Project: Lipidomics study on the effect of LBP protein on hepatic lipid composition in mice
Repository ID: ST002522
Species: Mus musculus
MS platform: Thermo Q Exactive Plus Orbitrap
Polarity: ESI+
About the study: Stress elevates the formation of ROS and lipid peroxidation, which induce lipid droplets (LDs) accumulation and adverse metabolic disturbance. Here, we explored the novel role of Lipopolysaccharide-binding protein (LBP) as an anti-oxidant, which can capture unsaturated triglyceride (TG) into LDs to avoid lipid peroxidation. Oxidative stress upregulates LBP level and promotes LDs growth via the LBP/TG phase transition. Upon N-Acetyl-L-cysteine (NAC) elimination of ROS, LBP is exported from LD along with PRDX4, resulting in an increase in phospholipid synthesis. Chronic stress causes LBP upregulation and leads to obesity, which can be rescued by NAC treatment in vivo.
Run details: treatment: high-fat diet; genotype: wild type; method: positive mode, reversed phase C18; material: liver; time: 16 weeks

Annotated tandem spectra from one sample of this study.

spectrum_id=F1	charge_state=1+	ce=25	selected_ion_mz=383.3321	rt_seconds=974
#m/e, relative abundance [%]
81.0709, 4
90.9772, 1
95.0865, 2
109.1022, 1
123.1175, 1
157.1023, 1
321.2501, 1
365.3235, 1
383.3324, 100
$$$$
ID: The ion is C27H43O+. Likely class: Steroids and steroid derivatives. Confidence 0.99.

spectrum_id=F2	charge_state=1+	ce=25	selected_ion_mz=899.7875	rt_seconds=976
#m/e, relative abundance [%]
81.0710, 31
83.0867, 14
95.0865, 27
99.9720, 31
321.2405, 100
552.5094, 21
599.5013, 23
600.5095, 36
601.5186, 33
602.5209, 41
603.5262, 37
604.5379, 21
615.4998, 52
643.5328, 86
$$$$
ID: The ion is C56H103N2O6+. This ion alone may not settle the call. Confidence 0.92.

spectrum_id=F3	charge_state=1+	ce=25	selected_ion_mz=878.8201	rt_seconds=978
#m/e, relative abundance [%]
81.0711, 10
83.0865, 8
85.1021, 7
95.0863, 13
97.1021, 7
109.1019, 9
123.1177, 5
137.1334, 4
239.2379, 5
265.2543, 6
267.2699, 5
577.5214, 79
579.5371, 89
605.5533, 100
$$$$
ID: triacylglycerol; TG 52:1; C55H104O6; [M+NH4]+.

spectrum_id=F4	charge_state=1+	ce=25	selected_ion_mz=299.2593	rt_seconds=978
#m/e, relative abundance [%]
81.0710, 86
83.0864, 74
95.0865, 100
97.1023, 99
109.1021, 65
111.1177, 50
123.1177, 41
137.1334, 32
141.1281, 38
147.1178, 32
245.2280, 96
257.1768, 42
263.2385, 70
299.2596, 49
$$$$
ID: The ion is C18H35O3+. Confidence 1.00.

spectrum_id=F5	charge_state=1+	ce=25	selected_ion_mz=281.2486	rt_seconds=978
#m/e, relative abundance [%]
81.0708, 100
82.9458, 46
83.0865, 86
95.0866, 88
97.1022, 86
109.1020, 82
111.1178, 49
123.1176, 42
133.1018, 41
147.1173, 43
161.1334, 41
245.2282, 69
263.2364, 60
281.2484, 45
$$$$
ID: The ion is C18H33O2+. Likely class: Fatty Acyls. Confidence 1.00.

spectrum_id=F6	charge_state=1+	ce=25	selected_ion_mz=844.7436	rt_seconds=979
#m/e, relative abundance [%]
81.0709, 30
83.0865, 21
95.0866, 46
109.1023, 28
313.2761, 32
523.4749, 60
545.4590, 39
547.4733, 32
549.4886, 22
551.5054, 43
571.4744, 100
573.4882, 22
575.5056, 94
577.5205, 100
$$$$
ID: Fragment formulas: 545.4590 C35H61O4+, 523.4749 C33H63O4+, 313.2761 C19H37O3+, 95.0866 C7H11+. Level 3: TG 50:4 | C53H94O6 | [M+NH4]+.

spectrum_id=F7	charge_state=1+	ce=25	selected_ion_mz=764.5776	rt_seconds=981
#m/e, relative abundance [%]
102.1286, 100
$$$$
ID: Not annotated.

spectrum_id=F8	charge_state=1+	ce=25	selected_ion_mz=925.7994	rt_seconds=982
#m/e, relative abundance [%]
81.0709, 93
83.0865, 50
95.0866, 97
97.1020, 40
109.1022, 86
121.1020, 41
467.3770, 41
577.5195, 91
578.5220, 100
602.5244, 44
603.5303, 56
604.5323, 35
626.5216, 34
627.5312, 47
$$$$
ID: The ion is C58H105N2O6+. This ion alone may not settle the call. Confidence 0.98.

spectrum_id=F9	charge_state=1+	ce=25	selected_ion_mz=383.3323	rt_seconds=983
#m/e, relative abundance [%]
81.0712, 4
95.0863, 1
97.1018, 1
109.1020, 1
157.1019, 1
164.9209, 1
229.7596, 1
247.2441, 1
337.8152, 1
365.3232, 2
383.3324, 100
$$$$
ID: Peaks explained: 365.3232 C27H41+, 109.1020 C8H13+, 95.0863 C7H11+, 81.0712 C6H9+. The ion is C27H43O+. Likely class: Steroids and steroid derivatives. Confidence 1.00.
Possible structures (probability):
- 3,5-cholestadien-7-one, CC(C)CCCC(C)C1CCC2C3C(=O)C=C4C=CCCC4(C)C3CCC12C as [M+H]+: 0.48
- CC(C)CCCC(C)C1CCC2C3=CC=C4CC(=O)CCC4(C)C3CCC21C as [M+H]+: 0.14
- 7-Oxocholesterol, CC(C)CCCC(C)C1CCC2C3C(=O)C=C4CC(O)CCC4(C)C3CCC12C as [M+H-H2O]+: 0.07
- CC(C)CCCC(C)C1CCC2C3C(C=O)=C4C=CCCC4(C)C3CCC12C as [M+H]+: 0.04
- none of these: 0.27

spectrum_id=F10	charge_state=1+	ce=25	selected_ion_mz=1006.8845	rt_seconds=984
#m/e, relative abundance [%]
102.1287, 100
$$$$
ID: The ion is C65H116NO6+. Confidence 0.96.

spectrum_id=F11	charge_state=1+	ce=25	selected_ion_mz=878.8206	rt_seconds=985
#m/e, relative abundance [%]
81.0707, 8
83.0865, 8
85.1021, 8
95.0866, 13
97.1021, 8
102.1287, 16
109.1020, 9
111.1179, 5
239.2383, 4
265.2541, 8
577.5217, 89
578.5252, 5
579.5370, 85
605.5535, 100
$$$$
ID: The ion is C55H108NO6+. Likely class: Glycerolipids. Confidence 0.99.

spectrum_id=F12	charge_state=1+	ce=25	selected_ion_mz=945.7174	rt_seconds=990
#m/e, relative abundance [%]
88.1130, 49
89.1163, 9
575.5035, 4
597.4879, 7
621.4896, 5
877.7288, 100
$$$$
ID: No annotation.

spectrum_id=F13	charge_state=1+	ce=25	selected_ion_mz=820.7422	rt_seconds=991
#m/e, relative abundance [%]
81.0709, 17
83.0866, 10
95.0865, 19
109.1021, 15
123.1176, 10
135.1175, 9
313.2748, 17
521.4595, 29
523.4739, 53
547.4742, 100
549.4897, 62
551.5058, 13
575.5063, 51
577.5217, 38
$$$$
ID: Fragment formulas: 577.5217 C37H69O4+, 575.5063 C37H67O4+, 521.4595 C33H61O4+, 95.0865 C7H11+. [M+NH4]+ of TG 48:2, C51H94O6 (rule-based lipid annotation).

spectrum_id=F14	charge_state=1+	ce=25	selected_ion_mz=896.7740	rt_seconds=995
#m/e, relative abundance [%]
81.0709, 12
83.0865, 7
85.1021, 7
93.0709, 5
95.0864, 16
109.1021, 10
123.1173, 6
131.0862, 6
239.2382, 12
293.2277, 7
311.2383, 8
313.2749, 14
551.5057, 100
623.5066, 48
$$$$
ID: Peaks explained: 623.5066 C41H67O4+, 239.2382 C16H31O+, 109.1021 C8H13+, 95.0864 C7H11+, 83.0865 C6H11+, 81.0709 C6H9+. Level 3: TG 54:6 | C57H98O6 | [M+NH4]+.

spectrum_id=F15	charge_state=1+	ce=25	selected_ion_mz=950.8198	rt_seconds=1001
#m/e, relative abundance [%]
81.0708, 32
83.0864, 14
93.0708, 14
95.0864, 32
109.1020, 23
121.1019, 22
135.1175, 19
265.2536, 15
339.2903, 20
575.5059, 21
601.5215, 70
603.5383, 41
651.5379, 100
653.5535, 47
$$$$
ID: Lipid: TG 58:7 (C61H104O6, [M+NH4]+). Sum composition; the individual chains are not resolved.

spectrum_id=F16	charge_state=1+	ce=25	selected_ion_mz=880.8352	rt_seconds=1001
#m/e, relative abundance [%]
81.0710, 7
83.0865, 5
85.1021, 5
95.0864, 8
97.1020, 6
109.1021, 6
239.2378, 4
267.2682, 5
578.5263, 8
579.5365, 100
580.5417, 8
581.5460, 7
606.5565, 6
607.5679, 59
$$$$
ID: Assigned ions: 109.1021 C8H13+, 95.0864 C7H11+, 81.0710 C6H9+. triacylglycerol; TG 52:0; C55H106O6; [M+NH4]+. Sum composition; the individual chains are not resolved.

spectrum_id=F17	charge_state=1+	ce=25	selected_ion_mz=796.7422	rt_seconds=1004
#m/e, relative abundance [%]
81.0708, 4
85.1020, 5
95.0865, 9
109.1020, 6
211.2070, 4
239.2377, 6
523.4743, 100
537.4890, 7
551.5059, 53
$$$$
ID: Lipid: TG 46:0 (C49H94O6, [M+NH4]+). Sum composition; the individual chains are not resolved.

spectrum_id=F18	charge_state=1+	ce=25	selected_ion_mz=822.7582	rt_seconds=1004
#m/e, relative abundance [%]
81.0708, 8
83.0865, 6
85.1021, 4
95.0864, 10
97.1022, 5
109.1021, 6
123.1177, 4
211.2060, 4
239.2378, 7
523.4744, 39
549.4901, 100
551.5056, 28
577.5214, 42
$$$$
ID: Main product ions: 123.1177 C9H15+, 109.1021 C8H13+, 97.1022 C7H13+, 95.0864 C7H11+, 83.0865 C6H11+, 81.0708 C6H9+. triacylglycerol; TG 48:1; C51H96O6; [M+NH4]+.

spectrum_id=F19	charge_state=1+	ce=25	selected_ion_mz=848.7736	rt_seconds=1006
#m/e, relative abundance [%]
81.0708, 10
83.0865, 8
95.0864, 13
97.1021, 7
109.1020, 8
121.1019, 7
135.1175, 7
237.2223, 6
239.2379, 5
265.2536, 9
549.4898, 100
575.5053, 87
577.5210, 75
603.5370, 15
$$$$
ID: [M+NH4]+ of TG 50:2, C53H98O6 (rule-based lipid annotation).

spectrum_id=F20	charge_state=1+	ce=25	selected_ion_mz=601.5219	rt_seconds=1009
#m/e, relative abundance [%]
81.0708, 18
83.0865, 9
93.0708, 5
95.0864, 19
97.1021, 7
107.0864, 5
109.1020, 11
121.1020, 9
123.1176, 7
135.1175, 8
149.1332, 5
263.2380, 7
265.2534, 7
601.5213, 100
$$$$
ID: Likely formula C39H70O5 ([M+H-H2O]+, ion C39H69O4+). Likely class: Glycerolipids. Confidence 0.95.

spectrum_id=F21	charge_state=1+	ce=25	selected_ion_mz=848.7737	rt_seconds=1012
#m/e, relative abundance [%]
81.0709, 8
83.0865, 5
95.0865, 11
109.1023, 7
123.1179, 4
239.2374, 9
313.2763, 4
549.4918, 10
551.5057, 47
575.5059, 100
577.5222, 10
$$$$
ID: Level 3: TG 50:2 | C53H98O6 | [M+NH4]+. Only the total of carbons and double bonds is known.

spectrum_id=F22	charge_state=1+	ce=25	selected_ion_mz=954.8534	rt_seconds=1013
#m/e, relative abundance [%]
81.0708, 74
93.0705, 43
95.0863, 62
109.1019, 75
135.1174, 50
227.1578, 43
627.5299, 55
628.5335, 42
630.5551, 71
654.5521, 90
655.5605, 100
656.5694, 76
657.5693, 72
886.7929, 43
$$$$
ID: Peaks explained: 654.5521 C42H72NO4+, 109.1019 C8H13+, 81.0708 C6H9+. The ion is C61H112NO6+. Likely class: Glycerolipids. Confidence 0.97.

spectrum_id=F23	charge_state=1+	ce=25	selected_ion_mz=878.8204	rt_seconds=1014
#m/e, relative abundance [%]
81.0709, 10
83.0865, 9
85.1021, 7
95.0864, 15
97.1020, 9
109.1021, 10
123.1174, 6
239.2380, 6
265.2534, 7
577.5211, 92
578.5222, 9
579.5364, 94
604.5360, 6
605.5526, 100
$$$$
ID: Lipid: TG 52:1 (C55H104O6, [M+NH4]+).

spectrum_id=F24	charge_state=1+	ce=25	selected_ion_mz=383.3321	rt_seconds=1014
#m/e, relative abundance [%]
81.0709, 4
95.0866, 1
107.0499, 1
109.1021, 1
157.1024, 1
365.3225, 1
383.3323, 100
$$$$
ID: Fragment formulas: 365.3225 C27H41+, 95.0866 C7H11+, 81.0709 C6H9+. The ion is C27H43O+. Likely class: Steroids and steroid derivatives. Confidence 1.00.

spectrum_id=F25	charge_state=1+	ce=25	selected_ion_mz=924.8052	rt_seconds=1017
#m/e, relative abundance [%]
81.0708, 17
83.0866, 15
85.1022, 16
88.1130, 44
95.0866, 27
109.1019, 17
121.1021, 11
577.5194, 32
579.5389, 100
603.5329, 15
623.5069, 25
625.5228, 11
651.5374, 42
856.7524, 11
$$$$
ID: The ion is C59H106NO6+. Likely class: Glycerolipids. Confidence 0.99.

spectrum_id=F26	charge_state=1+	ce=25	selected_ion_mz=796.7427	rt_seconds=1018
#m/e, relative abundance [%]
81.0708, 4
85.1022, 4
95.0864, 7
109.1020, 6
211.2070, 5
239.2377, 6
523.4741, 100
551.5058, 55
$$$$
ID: Peaks explained: 211.2070 C14H27O+, 109.1020 C8H13+, 95.0864 C7H11+, 85.1022 C6H13+. Lipid: TG 46:0 (C49H94O6, [M+NH4]+).

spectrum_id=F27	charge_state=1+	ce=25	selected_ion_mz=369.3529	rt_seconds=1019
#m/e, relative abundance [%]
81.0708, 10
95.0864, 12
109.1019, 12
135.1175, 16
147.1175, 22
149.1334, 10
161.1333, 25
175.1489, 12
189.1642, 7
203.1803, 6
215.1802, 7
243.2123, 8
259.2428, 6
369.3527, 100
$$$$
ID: The ion is C27H45+. Likely class: Steroids and steroid derivatives. Confidence 1.00.

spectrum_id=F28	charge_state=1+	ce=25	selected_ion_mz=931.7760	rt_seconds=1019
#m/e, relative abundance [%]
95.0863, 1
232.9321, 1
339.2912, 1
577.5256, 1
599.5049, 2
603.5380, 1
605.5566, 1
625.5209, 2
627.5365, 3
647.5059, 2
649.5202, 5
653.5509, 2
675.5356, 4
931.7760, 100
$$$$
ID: Main product ions: 675.5356 C43H72NaO4+, 649.5202 C41H70NaO4+. Likely formula C59H104O6 ([M+Na]+, ion C59H104NaO6+). Likely class: Glycerolipids. Confidence 0.91.

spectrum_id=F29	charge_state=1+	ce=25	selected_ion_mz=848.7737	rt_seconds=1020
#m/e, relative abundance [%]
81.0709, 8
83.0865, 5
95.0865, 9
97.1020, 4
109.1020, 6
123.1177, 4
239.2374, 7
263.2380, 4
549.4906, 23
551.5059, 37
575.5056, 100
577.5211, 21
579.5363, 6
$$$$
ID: Lipid: TG 50:2 (C53H98O6, [M+NH4]+).

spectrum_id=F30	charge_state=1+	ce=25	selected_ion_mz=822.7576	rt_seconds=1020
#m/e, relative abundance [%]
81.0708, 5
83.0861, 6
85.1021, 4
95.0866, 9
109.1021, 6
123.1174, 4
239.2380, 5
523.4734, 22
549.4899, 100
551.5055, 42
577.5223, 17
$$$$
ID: Level 3: TG 48:1 | C51H96O6 | [M+NH4]+.

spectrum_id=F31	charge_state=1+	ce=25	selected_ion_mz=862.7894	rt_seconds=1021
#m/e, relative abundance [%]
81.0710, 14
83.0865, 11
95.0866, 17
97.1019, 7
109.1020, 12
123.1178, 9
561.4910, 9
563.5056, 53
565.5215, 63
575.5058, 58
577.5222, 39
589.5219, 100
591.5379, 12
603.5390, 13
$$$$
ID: Level 3: TG 51:2 | C54H100O6 | [M+NH4]+.

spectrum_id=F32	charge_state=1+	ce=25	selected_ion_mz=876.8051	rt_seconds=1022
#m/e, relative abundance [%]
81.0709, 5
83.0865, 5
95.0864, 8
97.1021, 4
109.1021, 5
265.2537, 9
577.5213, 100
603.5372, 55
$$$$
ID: [M+NH4]+ of TG 52:2, C55H102O6 (rule-based lipid annotation).

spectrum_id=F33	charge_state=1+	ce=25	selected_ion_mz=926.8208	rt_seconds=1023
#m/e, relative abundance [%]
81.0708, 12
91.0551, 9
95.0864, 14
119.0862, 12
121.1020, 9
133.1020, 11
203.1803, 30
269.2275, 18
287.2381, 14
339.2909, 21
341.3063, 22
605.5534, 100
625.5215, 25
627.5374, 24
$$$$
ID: Likely formula C59H104O6 ([M+NH4]+, ion C59H108NO6+). Likely class: Glycerolipids. Confidence 1.00.
